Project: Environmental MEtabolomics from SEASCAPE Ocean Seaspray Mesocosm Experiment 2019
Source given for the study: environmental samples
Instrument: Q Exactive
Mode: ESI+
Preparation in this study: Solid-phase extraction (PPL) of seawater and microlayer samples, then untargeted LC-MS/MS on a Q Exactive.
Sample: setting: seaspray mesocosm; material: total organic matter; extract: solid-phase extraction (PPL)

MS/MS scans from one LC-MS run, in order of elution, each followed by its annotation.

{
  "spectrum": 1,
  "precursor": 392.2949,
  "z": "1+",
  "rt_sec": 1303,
  "data": [[57.0709,0.01],[158.0968,0.02],[173.1202,0.07],[224.1066,0.01],[238.1230,0.01],[263.1434,0.03],[280.1700,0.83,"C19H22NO+ (loss of C8H16)"],[281.1734,0.11],[293.1768,0.02],[320.2018,0.03],[334.2170,0.02],[335.2246,0.05],[336.2327,0.91,"C23H30NO+ (loss of C4H8)"],[337.2361,0.15],[362.2488,0.02],[367.2155,0.01],[377.2724,0.02],[392.2954,1.00,"precursor"]]
}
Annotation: Ion C27H38NO+, likely [M+H]+ of C27H37NO; structure open. Confidence 0.80.

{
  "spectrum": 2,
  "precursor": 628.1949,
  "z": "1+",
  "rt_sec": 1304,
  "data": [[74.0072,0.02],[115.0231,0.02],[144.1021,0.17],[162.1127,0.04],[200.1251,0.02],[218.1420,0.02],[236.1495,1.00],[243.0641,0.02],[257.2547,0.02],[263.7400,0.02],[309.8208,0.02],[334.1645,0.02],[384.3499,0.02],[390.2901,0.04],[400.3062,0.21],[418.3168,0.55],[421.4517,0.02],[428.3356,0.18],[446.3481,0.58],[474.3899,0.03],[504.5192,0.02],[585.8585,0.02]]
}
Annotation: Unknown.

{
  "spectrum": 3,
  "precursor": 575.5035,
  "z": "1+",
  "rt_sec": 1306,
  "data": [[55.0541,0.16,"C4H7+"],[57.0698,0.07,"C4H9+"],[67.0541,0.39,"C5H7+"],[69.0697,0.63,"C5H9+"],[71.0853,0.08,"C5H11+"],[79.0541,0.21,"C6H7+"],[81.0697,0.88,"C6H9+"],[83.0854,0.66,"C6H11+"],[85.1012,0.07,"C6H13+"],[93.0697,0.36,"C7H9+"],[95.0854,1.00,"C7H11+"],[97.1011,0.61,"C7H13+"],[107.0854,0.32,"C8H11+"],[109.1011,0.53,"C8H13+"],[111.1167,0.22,"C8H15+"],[121.1011,0.68,"C9H13+"],[122.1047,0.07],[123.1167,0.21,"C9H15+"],[135.1169,0.55,"C10H15+"],[137.1324,0.12,"C10H17+"],[149.1325,0.25,"C11H17+"],[163.1483,0.10,"C12H19+"]]
}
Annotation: Ion C37H67O4+, likely [M+H-H2O]+ of C37H68O5; structure open. Confidence 0.91.

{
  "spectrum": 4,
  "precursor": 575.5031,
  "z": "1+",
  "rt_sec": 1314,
  "data": [[55.0541,0.13,"C4H7+"],[57.0698,0.08,"C4H9+"],[67.0540,0.31,"C5H7+"],[69.0697,0.50,"C5H9+"],[71.0854,0.07,"C5H11+"],[79.0541,0.18,"C6H7+"],[81.0697,0.72,"C6H9+"],[83.0854,0.54,"C6H11+"],[85.1013,0.08,"C6H13+"],[93.0697,0.32,"C7H9+"],[95.0854,1.00,"C7H11+"],[97.1010,0.48,"C7H13+"],[107.0855,0.26,"C8H11+"],[109.1010,0.49,"C8H13+"],[111.1168,0.19,"C8H15+"],[121.1011,0.54,"C9H13+"],[123.1169,0.23,"C9H15+"],[135.1169,0.53,"C10H15+"],[137.1327,0.12,"C10H17+"],[149.1326,0.23,"C11H17+"],[163.1481,0.11,"C12H19+"],[237.2216,0.06,"C16H29O+"]]
}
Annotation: Ion C37H67O4+, likely [M+H-H2O]+ of C37H68O5; structure open. Confidence 0.91.

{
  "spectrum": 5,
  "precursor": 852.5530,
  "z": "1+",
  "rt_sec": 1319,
  "data": [[51.0345,0.04],[62.9478,0.05],[86.0964,0.26,"C5H12N+"],[104.9168,0.05],[125.0000,0.19,"C2H6O4P+"],[184.0734,1.00,"C5H15NO4P+"],[239.2374,0.05,"C16H31O+"],[348.9360,0.05],[443.8906,0.05],[594.3853,0.04],[673.4092,0.05],[676.4431,0.05],[818.7716,0.05]]
}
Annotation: Level 3: PC 42:11 | C50H78NO8P | [M+H]+.

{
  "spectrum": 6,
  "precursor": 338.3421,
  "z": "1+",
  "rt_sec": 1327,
  "data": [[69.0698,0.57,"C5H9+"],[71.0854,0.33,"C5H11+"],[81.0698,0.42,"C6H9+"],[83.0854,0.88,"C6H11+"],[85.1011,0.27,"C6H13+"],[95.0855,0.58,"C7H11+"],[97.0648,0.26,"C6H9O+"],[97.1011,1.00,"C7H13+"],[100.0757,0.40,"C5H10NO+"],[109.1012,0.44,"C8H13+"],[111.0805,0.35,"C7H11O+"],[111.1169,0.57,"C8H15+"],[114.0914,0.58,"C6H12NO+"],[121.1013,0.47,"C9H13+"],[125.0962,0.28,"C8H13O+"],[128.1071,0.37,"C7H14NO+"],[135.1171,0.59,"C10H15+"],[149.1327,0.45,"C11H17+ (loss of C11H27NO)"],[163.1484,0.30,"C12H19+ (loss of C10H25NO)"],[303.3050,0.42,"C22H39+ (loss of H2O + NH3)"],[321.3157,0.32,"C22H41O+ (loss of NH3)"],[338.3424,0.64,"precursor"]]
}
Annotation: C22H43NO, seen as [M+H]+: FA 22:1 amide.

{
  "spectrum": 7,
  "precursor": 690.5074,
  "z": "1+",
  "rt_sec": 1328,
  "data": [[57.0697,0.25,"C4H9+"],[67.0541,0.22,"C5H7+"],[69.0697,0.38,"C5H9+"],[71.0853,0.37,"C5H11+"],[81.0697,0.64,"C6H9+"],[83.0854,0.46,"C6H11+"],[85.1011,0.32,"C6H13+"],[93.0699,0.23,"C7H9+"],[95.0854,1.00,"C7H11+"],[97.1012,0.47,"C7H13+"],[107.0856,0.19,"C8H11+"],[109.1012,0.60,"C8H13+"],[111.1171,0.22,"C8H15+"],[121.1012,0.50,"C9H13+"],[123.1171,0.37,"C9H15+"],[135.1170,0.48,"C10H15+"],[137.1316,0.19,"C10H17+"],[219.2111,0.21,"C16H27+"],[237.2213,0.26,"C16H29O+"],[280.2641,0.49,"C18H34NO+"],[313.2734,0.20,"C19H37O3+"],[549.5075,0.48]]
}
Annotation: Lipid PE 32:1 (C37H72NO8P, [M+H]+); chains and positions are not fixed. Confidence 0.95.

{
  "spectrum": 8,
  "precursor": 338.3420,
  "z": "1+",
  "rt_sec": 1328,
  "data": [[69.0698,0.56,"C5H9+"],[71.0854,0.33,"C5H11+"],[81.0698,0.42,"C6H9+"],[83.0854,0.83,"C6H11+"],[85.1011,0.26,"C6H13+"],[95.0854,0.59,"C7H11+"],[97.0648,0.27,"C6H9O+"],[97.1011,1.00,"C7H13+"],[100.0756,0.39,"C5H10NO+"],[107.0855,0.25,"C8H11+"],[109.1012,0.50,"C8H13+"],[111.0804,0.34,"C7H11O+"],[111.1168,0.53,"C8H15+"],[114.0913,0.53,"C6H12NO+"],[121.1012,0.46,"C9H13+"],[125.0962,0.25,"C8H13O+"],[128.1071,0.36,"C7H14NO+"],[135.1170,0.58,"C10H15+"],[149.1327,0.44,"C11H17+ (loss of C11H27NO)"],[163.1484,0.28,"C12H19+ (loss of C10H25NO)"],[303.3051,0.36,"C22H39+ (loss of H2O + NH3)"],[338.3421,0.47,"precursor"]]
}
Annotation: [M+H]+ of FA 22:1 amide, C22H43NO; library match, given at the level the spectrum supports. Double-bond position and branching are not determined.

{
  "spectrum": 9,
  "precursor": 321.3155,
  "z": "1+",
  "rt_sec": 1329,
  "data": [[57.0698,0.10,"C4H9+"],[67.0541,0.13,"C5H7+"],[69.0697,0.45,"C5H9+"],[71.0854,0.13,"C5H11+"],[81.0697,0.38,"C6H9+"],[83.0854,0.63,"C6H11+"],[85.1010,0.10,"C6H13+"],[95.0854,0.58,"C7H11+"],[97.0646,0.13,"C6H9O+"],[97.1011,0.69,"C7H13+"],[107.0854,0.11,"C8H11+"],[109.1011,0.45,"C8H13+"],[111.0804,0.14,"C7H11O+"],[111.1168,0.34,"C8H15+"],[121.1012,0.24,"C9H13+"],[123.1168,0.26,"C9H15+ (loss of C13H26O)"],[135.1169,0.27,"C10H15+ (loss of C12H26O)"],[137.1326,0.11,"C10H17+ (loss of C12H24O)"],[149.1326,0.21,"C11H17+ (loss of C11H24O)"],[163.1482,0.10,"C12H19+ (loss of C10H22O)"],[303.3048,0.28,"C22H39+ (loss of H2O)"],[321.3150,1.00,"precursor"]]
}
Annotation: The ion is C22H41O+. Confidence 1.00.

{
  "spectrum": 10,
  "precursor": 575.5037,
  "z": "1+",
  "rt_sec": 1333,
  "data": [[55.0539,0.11,"C4H7+"],[57.0697,0.06,"C4H9+"],[67.0540,0.32,"C5H7+"],[69.0698,0.54,"C5H9+"],[79.0543,0.21,"C6H7+"],[81.0697,0.82,"C6H9+"],[83.0854,0.64,"C6H11+"],[85.1011,0.11,"C6H13+"],[93.0696,0.33,"C7H9+"],[95.0854,1.00,"C7H11+"],[97.1011,0.57,"C7H13+"],[107.0855,0.31,"C8H11+"],[109.1011,0.56,"C8H13+"],[111.0805,0.11,"C7H11O+"],[111.1168,0.17,"C8H15+"],[121.1012,0.66,"C9H13+"],[123.1168,0.25,"C9H15+"],[135.1168,0.62,"C10H15+"],[137.1326,0.14,"C10H17+"],[149.1323,0.28,"C11H17+"],[163.1477,0.10,"C12H19+"],[265.2534,0.08,"C18H33O+"]]
}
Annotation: Ion C37H67O4+, likely [M+H-H2O]+ of C37H68O5; structure open. Confidence 0.91.

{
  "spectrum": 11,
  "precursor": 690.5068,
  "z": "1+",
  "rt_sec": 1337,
  "data": [[57.0698,0.23,"C4H9+"],[67.0542,0.25,"C5H7+"],[69.0698,0.37,"C5H9+"],[71.0854,0.49,"C5H11+"],[81.0697,0.75,"C6H9+"],[83.0855,0.60,"C6H11+"],[85.1010,0.37,"C6H13+"],[95.0855,1.00,"C7H11+"],[97.1010,0.49,"C7H13+"],[109.1011,0.73,"C8H13+"],[111.1169,0.19,"C8H15+"],[121.1012,0.48,"C9H13+"],[123.1167,0.46,"C9H15+"],[135.1169,0.52,"C10H15+"],[137.1325,0.23,"C10H17+"],[219.2107,0.22,"C16H27+"],[237.2217,0.30,"C16H29O+"],[280.2646,0.49],[282.2794,0.18,"C18H36NO+"],[311.2597,0.22],[313.2751,0.33],[549.4872,0.52,"C35H65O4+ (loss of C2H8NO4P)"]]
}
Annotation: PE 32:1, C37H72NO8P, [M+H]+; phosphatidylethanolamine by its class-specific fragments.

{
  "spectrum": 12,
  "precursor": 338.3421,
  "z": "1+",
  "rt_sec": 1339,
  "data": [[69.0696,0.48,"C5H9+"],[71.0855,0.36,"C5H11+"],[81.0698,0.53,"C6H9+"],[83.0854,0.82,"C6H11+"],[85.1010,0.30,"C6H13+"],[95.0853,0.55,"C7H11+"],[97.0648,0.30,"C6H9O+"],[97.1011,1.00,"C7H13+"],[100.0757,0.43,"C5H10NO+"],[109.1011,0.48,"C8H13+"],[111.0804,0.30,"C7H11O+"],[111.1167,0.55,"C8H15+"],[114.0913,0.50,"C6H12NO+"],[121.1012,0.47,"C9H13+"],[123.1169,0.29,"C9H15+"],[128.1070,0.32,"C7H14NO+"],[135.1171,0.77,"C10H15+"],[149.1326,0.63,"C11H17+ (loss of C11H27NO)"],[163.1483,0.28,"C12H19+ (loss of C10H25NO)"],[303.3054,0.47,"C22H39+ (loss of H2O + NH3)"],[321.3146,0.38,"C22H41O+ (loss of NH3)"],[338.3419,0.67,"precursor"]]
}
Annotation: FA 22:1 amide, C22H43NO, [M+H]+ (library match).

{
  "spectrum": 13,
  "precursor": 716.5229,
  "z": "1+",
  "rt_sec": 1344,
  "data": [[67.0541,0.36,"C5H7+"],[69.0698,0.50,"C5H9+"],[81.0698,0.89,"C6H9+"],[83.0854,0.72,"C6H11+"],[93.0700,0.29,"C7H9+"],[95.0855,1.00,"C7H11+"],[97.1011,0.66,"C7H13+"],[107.0857,0.29,"C8H11+"],[109.1012,0.63,"C8H13+"],[111.1167,0.27,"C8H15+"],[121.1013,0.78,"C9H13+"],[123.1170,0.36,"C9H15+"],[135.1169,0.76,"C10H15+"],[137.1330,0.22,"C10H17+"],[149.1325,0.42,"C11H17+"],[219.2124,0.19],[237.2218,0.38,"C16H29O+"],[265.2533,0.25,"C18H33O+"],[280.2640,0.54,"C18H34NO+"],[311.2620,0.18],[339.2890,0.20,"C21H39O3+"],[575.5259,0.33]]
}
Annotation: Ion C39H75NO8P+, likely [M+H]+ of C39H74NO8P; structure open. Confidence 0.98.

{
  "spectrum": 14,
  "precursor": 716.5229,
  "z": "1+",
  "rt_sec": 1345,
  "data": [[67.0540,0.32,"C5H7+"],[69.0698,0.45,"C5H9+"],[81.0697,0.66,"C6H9+"],[83.0854,0.55,"C6H11+"],[93.0698,0.20,"C7H9+"],[95.0854,1.00,"C7H11+"],[97.1011,0.53,"C7H13+"],[107.0853,0.23,"C8H11+"],[109.1011,0.56,"C8H13+"],[111.1167,0.22,"C8H15+"],[121.1012,0.63,"C9H13+"],[123.1169,0.28,"C9H15+"],[135.1169,0.60,"C10H15+"],[137.1329,0.17,"C10H17+"],[149.1329,0.39,"C11H17+"],[163.1483,0.19,"C12H19+"],[219.2108,0.18,"C16H27+"],[237.2217,0.25,"C16H29O+"],[265.2528,0.24,"C18H33O+"],[280.2636,0.41,"C18H34NO+"],[339.2885,0.16,"C21H39O3+"],[575.5256,0.34]]
}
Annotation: Ion C39H75NO8P+, likely [M+H]+ of C39H74NO8P; structure open. Confidence 0.98.

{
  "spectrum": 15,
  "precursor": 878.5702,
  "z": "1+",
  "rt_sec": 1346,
  "data": [[53.0596,0.01],[84.0323,0.01],[86.0964,0.20,"C5H12N+"],[89.0574,0.01],[98.9840,0.01],[104.1067,0.01],[106.8770,0.01],[125.0000,0.19,"C2H6O4P+"],[133.1339,0.01],[152.8407,0.01],[184.0735,1.00,"C5H15NO4P+"],[254.1772,0.01],[259.1775,0.01],[303.7980,0.01],[329.7812,0.01],[418.9385,0.01],[479.0570,0.01],[512.5851,0.01],[548.5063,0.01],[566.8307,0.01],[709.8553,0.01],[783.7093,0.01]]
}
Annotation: PC 44:12, C52H80NO8P, [M+H]+; phosphatidylcholine by its class-specific fragments. Sum composition; the individual chains are not resolved.

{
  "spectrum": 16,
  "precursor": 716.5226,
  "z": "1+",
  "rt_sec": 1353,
  "data": [[67.0542,0.24,"C5H7+"],[69.0698,0.41,"C5H9+"],[81.0698,0.65,"C6H9+"],[83.0854,0.49,"C6H11+"],[93.0698,0.23,"C7H9+"],[95.0855,1.00,"C7H11+"],[97.1011,0.52,"C7H13+"],[107.0858,0.22,"C8H11+"],[109.1011,0.49,"C8H13+"],[111.1166,0.25,"C8H15+"],[121.1012,0.69,"C9H13+"],[123.1168,0.27,"C9H15+"],[135.1169,0.69,"C10H15+"],[137.1326,0.18,"C10H17+"],[149.1328,0.28,"C11H17+"],[163.1483,0.14,"C12H19+"],[237.2214,0.30,"C16H29O+"],[265.2547,0.18],[280.2642,0.35,"C18H34NO+"],[311.2577,0.18,"C19H35O3+"],[339.2926,0.14,"C24H37N+•"],[575.5234,0.25]]
}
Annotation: Ion C39H75NO8P+, likely [M+H]+ of C39H74NO8P; structure open. Confidence 0.98.

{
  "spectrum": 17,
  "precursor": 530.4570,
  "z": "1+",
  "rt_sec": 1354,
  "data": [[67.0541,0.28,"C5H7+"],[79.0541,0.13,"C6H7+"],[81.0697,0.39,"C6H9+"],[82.0650,0.12,"C5H8N+"],[83.0854,0.09,"C6H11+"],[91.0540,0.10,"C7H7+"],[93.0698,0.09,"C7H9+"],[95.0854,0.47,"C7H11+"],[105.0698,0.09,"C8H9+"],[109.1011,0.31,"C8H13+"],[117.0698,0.13,"C9H9+"],[119.0857,0.13,"C9H11+"],[121.1012,0.10,"C9H13+"],[123.1167,0.19,"C9H15+"],[131.0855,0.15,"C10H11+"],[133.1012,0.12,"C10H13+"],[145.1015,0.14,"C11H13+"],[159.1170,0.12,"C12H15+"],[243.2113,0.16,"C18H27+"],[252.2325,0.48,"C16H30NO+"],[260.2375,1.00,"C18H30N+"],[278.2482,0.21,"C18H32NO+"]]
}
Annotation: The ion is C34H60NO3+. Confidence 0.94.

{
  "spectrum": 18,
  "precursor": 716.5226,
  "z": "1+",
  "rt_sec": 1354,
  "data": [[67.0542,0.34,"C5H7+"],[69.0698,0.46,"C5H9+"],[81.0698,0.78,"C6H9+"],[83.0855,0.66,"C6H11+"],[93.0698,0.27,"C7H9+"],[95.0855,1.00,"C7H11+"],[97.1011,0.65,"C7H13+"],[107.0852,0.30,"C8H11+"],[109.1012,0.73,"C8H13+"],[111.1170,0.27,"C8H15+"],[121.1014,0.81,"C9H13+"],[123.1167,0.29,"C9H15+"],[135.1169,0.77,"C10H15+"],[137.1331,0.24,"C10H17+"],[149.1329,0.40,"C11H17+"],[163.1483,0.20,"C12H19+"],[219.2119,0.19],[237.2215,0.32,"C16H29O+"],[265.2531,0.29,"C18H33O+"],[280.2639,0.50,"C18H34NO+"],[311.2589,0.22,"C19H35O3+"],[575.5243,0.33]]
}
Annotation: Ion C39H75NO8P+, likely [M+H]+ of C39H74NO8P; structure open. Likely class: Glycerophospholipids. Confidence 0.98.

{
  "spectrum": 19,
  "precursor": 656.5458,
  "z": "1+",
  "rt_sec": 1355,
  "data": [[87.0411,0.01],[95.0288,0.01],[100.1253,0.01],[144.1019,0.14,"C7H14NO2+"],[158.9893,0.01],[162.1132,0.04,"C7H16NO3+"],[164.9718,0.01],[200.1278,0.02],[236.1493,1.00,"C10H22NO5+"],[287.0574,0.02],[341.2716,0.02],[384.3526,0.03],[400.3046,0.08],[418.3164,0.19,"C22H44NO6+"],[428.3376,0.27,"C24H46NO5+"],[446.2677,0.03],[446.2958,0.05],[446.3472,0.70,"C24H48NO6+"],[456.3786,0.04],[474.3800,0.09,"C26H52NO6+ (loss of C12H22O)"],[619.5824,0.01]]
}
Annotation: DGTS 28:0, C38H73NO7, [M+H]+; DGTS or DGTA betaine lipid by its class-specific fragments.

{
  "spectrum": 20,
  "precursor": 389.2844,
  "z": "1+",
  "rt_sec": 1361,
  "data": [[69.0697,0.20,"C5H9+"],[83.0854,0.08,"C6H11+"],[171.0809,0.02,"C12H11O+"],[181.1010,0.02,"C14H13+"],[205.1012,0.02,"C16H13+ (loss of C12H24O)"],[207.1167,0.02,"C16H15+ (loss of C12H22O)"],[209.1323,0.04,"C16H17+ (loss of C12H20O)"],[219.1172,0.02,"C17H15+ (loss of C11H22O)"],[221.1324,0.03,"C17H17+ (loss of C11H20O)"],[232.1245,0.02],[236.1561,0.02],[237.1275,0.02,"C17H17O+ (loss of C11H20)"],[237.1642,0.02,"C18H21+ (loss of C10H16O)"],[245.1325,0.03,"C19H17+ (loss of C9H20O)"],[247.1485,0.09,"C19H19+ (loss of C9H18O)"],[248.1194,0.02],[249.1276,0.10,"C18H17O+ (loss of C10H20)"],[250.1340,0.02],[263.1431,0.08,"C19H19O+ (loss of C9H18)"],[264.1509,0.30,"C19H20O+•"],[265.1591,0.14,"C19H21O+ (loss of C9H16)"],[389.2849,1.00,"precursor"]]
}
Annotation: Precursor ion composition C28H37O+; no structure assigned.

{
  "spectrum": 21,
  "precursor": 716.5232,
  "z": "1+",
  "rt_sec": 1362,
  "data": [[67.0542,0.28,"C5H7+"],[69.0698,0.47,"C5H9+"],[81.0698,0.74,"C6H9+"],[83.0855,0.62,"C6H11+"],[93.0699,0.26,"C7H9+"],[95.0854,1.00,"C7H11+"],[97.1012,0.64,"C7H13+"],[107.0853,0.26,"C8H11+"],[109.1014,0.68,"C8H13+"],[111.1168,0.22,"C8H15+"],[121.1013,0.82,"C9H13+"],[123.1169,0.32,"C9H15+"],[135.1172,0.74,"C10H15+"],[137.1332,0.27,"C10H17+"],[149.1328,0.38,"C11H17+"],[163.1477,0.17,"C12H19+"],[219.2099,0.20,"C16H27+"],[237.2216,0.31,"C16H29O+"],[265.2538,0.34],[280.2646,0.39],[339.2924,0.19,"C24H37N+•"],[575.5021,0.31,"C37H67O4+ (loss of C2H8NO4P)"]]
}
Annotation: Level 3: PE 34:2 | C39H74NO8P | [M+H]+. Sum composition; the individual chains are not resolved.

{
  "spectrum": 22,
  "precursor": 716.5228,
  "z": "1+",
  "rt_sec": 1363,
  "data": [[67.0541,0.32,"C5H7+"],[69.0698,0.43,"C5H9+"],[79.0539,0.19,"C6H7+"],[81.0697,0.77,"C6H9+"],[83.0854,0.60,"C6H11+"],[93.0696,0.26,"C7H9+"],[95.0854,1.00,"C7H11+"],[97.1010,0.53,"C7H13+"],[107.0854,0.27,"C8H11+"],[109.1011,0.53,"C8H13+"],[111.1161,0.24,"C8H15+"],[121.1012,0.66,"C9H13+"],[123.1168,0.29,"C9H15+"],[135.1168,0.72,"C10H15+"],[149.1328,0.34,"C11H17+"],[163.1476,0.17,"C12H19+"],[219.2108,0.26,"C16H27+"],[237.2210,0.27,"C16H29O+"],[265.2525,0.26,"C18H33O+"],[280.2632,0.40,"C18H34NO+"],[339.2896,0.21,"C21H39O3+"],[575.5048,0.36,"C37H67O4+ (loss of C2H8NO4P)"]]
}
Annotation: [M+H]+ of PE 34:2, C39H74NO8P (rule-based lipid annotation).

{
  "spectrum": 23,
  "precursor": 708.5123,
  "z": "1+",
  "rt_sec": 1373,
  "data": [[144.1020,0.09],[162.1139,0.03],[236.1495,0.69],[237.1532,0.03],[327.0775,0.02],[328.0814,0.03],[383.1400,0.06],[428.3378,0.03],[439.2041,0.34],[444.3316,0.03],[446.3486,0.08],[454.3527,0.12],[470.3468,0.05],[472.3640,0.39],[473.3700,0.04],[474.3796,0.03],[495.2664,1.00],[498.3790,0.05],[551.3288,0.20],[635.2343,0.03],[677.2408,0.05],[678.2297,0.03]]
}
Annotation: Unassigned.

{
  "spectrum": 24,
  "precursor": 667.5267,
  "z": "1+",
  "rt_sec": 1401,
  "data": [[56.0673,0.01],[60.9423,0.02],[73.0825,0.02],[78.9832,0.02],[95.0853,0.02],[101.9876,0.02],[102.0550,0.03],[120.0654,0.09,"C4H10NO3+"],[130.0494,0.11,"C5H8NO3+"],[139.1123,0.02],[159.0766,1.00,"C6H11N2O3+"],[280.2653,0.03],[314.0784,0.02],[324.2542,0.12,"C19H34NO3+"],[386.9413,0.02],[409.3060,0.15,"C23H41N2O4+"],[427.3156,0.07,"C23H43N2O5+"],[587.7740,0.02],[647.4650,0.02]]
}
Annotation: Ion C38H71N2O7+, likely [M+H]+ of C38H70N2O7; structure open. Likely class: Carboxylic acids and derivatives. Confidence 0.98.
Ranked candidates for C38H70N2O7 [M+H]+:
  COC(=O)C(CO)NC(=O)CNC(=O)CC(CCCCCCCCCCCC(C)C)OC(=O)CCC=CCCCCCCCC(C)C: 30%
  CC(C)CCCCCCCC=CCCC(=O)OC(CCCCCCCCCCCC(C)C)CC(=O)NCC(=O)NC(C(=O)O)C(C)O (in silico): 4%
  none of these: 66%

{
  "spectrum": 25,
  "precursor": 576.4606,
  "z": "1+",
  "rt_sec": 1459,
  "data": [[67.0541,0.04],[83.0856,0.06,"C6H11+"],[88.9582,0.03],[93.0695,0.05,"C7H9+"],[95.0855,0.09,"C7H11+"],[97.1018,0.03],[109.1020,0.04,"C8H13+"],[121.1006,0.04],[139.8476,0.03],[144.0788,0.04],[177.8823,0.03],[184.9815,0.03],[186.2176,0.05],[219.0204,0.04],[241.8880,0.03],[334.2356,1.00,"C18H33NNaO3+"],[348.2518,0.39,"C19H35NNaO3+"],[379.2459,0.05,"C20H36NaO5+ (loss of C13H27N)"],[505.9996,0.03],[537.6592,0.04],[559.4313,0.04],[572.6090,0.03]]
}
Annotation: Ion C33H63NNaO5+, likely [M+Na]+ of C33H63NO5; structure open. Confidence 0.95.
Ranked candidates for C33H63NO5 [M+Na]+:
  NAGly 15:0/16:0, CCCCCCCCCCCCCCC(=O)OC(CCCCCCCC)CCCCCCC(=O)NCC(=O)O: 30%
  Topostin B-553, CCCCCCCCCCCCCC(CC(=O)NCC(=O)O)OC(=O)CCCCCCCCCCCC(C)C: 8%
  CC(C)CCCCCCCCCCCC(CC(=O)NCC(=O)O)OC(=O)CCCCCCCCCCC(C)C: 6%
  CC(C)CCCCCCCCCCCC(=O)OC(CCCCCCCCCCC(C)C)CC(=O)NCC(=O)O: 4%
  2-(9-tetradecanoyloxyheptadecanoylamino)acetic acid, CCCCCCCCCCCCCC(=O)OC(CCCCCCCC)CCCCCCCC(=O)NCC(=O)O: 4%
  none of these: 48%
